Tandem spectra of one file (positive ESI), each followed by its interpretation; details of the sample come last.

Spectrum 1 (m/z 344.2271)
strong (>30%): 89.0597 [C4H9O2+] 133.0860 [C6H13O3+] 240.2322
medium (5-30%): 95.0493 [C6H7O+] 95.0857 [C7H11+] 135.0805 [C9H11O+] 177.1125 [C8H17O4+ (C6H17NO4 lost)] 196.1337 [C11H18NO2+ (C3H16O6 lost)] 241.2357 327.2011 [C14H31O8+ (NH3 lost)]
Best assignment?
heptaethylene glycol, OCCOCCOCCOCCOCCOCCOCCO; C14H30O8, [M+NH4]+. No standard was run. Class: Organooxygen compounds. Confidence 0.91. Elutes at 3.4 min.
Chance of each structure for C14H30O8 [M+NH4]+: heptaethylene glycol, OCCOCCOCCOCCOCCOCCOCCO 0.91 | none of these 0.09

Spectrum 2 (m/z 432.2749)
strong (>30%): 432.2743 [C25H38NO5+ precursor]
medium (5-30%): 89.0597 133.0859 182.0810 [C9H12NO3+] 219.0992 249.1087 264.1589 [C15H22NO3+ (C10H16O2 lost)] 282.1693 [C15H24NO4+ (C10H14O lost)] 414.2637 [C25H36NO4+ (H2O lost)] 415.2090
Annotation?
Tentative composition C25H38NO5+. Confidence 0.88. Elutes at 3.2 min.

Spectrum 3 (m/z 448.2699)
strong (>30%): 135.0804 [C9H11O+] 430.2586 [C25H36NO5+ (H2O lost)] 448.2719 [C25H38NO6+ precursor]
medium (5-30%): 81.0336 [C5H5O+] 107.0851 [C8H11+] 121.1015 [C9H13+] 182.0813 [C9H12NO3+] 252.1608 412.2485 [C25H34NO4+ (2 H2O lost)] 431.2657
Which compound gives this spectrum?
Tentative composition C25H38NO6+. Confidence 0.90. Elutes at 3.4 min.

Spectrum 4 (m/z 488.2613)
strong (>30%): 308.1461 [C14H23NNaO5+ (C11H16O2 lost)] 488.2615 [C25H39NNaO7+ precursor]
medium (5-30%): 310.1255 [C13H21NNaO6+ (C12H18O lost)]
weak (<5%): 73.0285 [C3H5O2+] 89.0599 222.0735 [C9H13NNaO4+] 290.1357 [C14H21NNaO4+ (C11H18O3 lost)] 292.1147 309.1497 470.2506 [C25H37NNaO6+ (H2O lost)]
Which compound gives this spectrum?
Ion C25H39NNaO7+, likely [M+Na]+ of C25H39NO7; structure open. Confidence 0.92. Elutes at 3.2 min.

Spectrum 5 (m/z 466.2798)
strong (>30%): 182.0812 [C9H12NO3+] 430.2587 [C25H36NO5+ (2 H2O lost)]
medium (5-30%): 104.0705 [C4H10NO2+] 135.0804 [C9H11O+] 250.1434 [C14H20NO3+] 268.1535 [C14H22NO4+ (C11H18O3 lost)] 448.2691 [C25H38NO6+ (H2O lost)] 466.2813 [C25H40NO7+ precursor]
weak (<5%): 183.0844 200.0918 [C9H14NO4+]
What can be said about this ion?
Ion formula C25H40NO7+; adduct and structure open. Confidence 1.00. Elutes at 3.2 min.

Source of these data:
Source given for the study: environmental samples
MS platform: Q Exactive
Preparation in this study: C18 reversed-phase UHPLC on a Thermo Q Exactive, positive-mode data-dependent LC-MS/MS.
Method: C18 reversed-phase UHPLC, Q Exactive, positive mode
Data set: EMP 500 Metabolomics
